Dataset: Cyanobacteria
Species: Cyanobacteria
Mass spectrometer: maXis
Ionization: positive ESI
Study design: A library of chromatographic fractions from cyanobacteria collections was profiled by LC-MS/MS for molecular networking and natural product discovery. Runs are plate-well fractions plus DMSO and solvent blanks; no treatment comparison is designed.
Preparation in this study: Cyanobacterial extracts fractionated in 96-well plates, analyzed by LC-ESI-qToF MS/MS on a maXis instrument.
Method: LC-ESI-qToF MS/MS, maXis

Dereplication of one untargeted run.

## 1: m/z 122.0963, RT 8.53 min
(93.9659 6);(103.9473 5);(106.0634 10) = C7H8N+ (CH4 lost);(107.0723 27);(120.0807 5);(122.0952 100) = precursor
Interpretation: C8H12N+; most likely C8H11N as [M+H]+. No structure assigned.
Structure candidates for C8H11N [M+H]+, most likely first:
- N,N-Dimethylaniline, CN(C)c1ccccc1 37%
- 2,4,6-Trimethylpyridine, Cc1cc(C)nc(C)c1 5%
- other 58%

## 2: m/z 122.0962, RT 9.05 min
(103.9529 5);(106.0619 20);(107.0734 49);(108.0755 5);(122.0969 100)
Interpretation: C8H12N+; most likely C8H11N as [M+H]+. No structure assigned.
Structure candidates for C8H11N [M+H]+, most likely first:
- N,N-Dimethylaniline, CN(C)c1ccccc1 11%
- 5-Ethyl-2-methylpyridine, CCc1ccc(C)nc1 5%
- other 84%

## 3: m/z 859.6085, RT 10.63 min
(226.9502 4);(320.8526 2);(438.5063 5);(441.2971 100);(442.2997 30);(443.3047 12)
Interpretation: The ion is C52H84NaO8+. Likely class: Benzene and substituted derivatives.

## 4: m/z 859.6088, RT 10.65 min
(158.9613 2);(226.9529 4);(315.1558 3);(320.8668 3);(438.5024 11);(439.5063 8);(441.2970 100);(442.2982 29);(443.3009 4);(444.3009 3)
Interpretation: The ion is C52H84NaO8+. Likely class: Benzene and substituted derivatives.
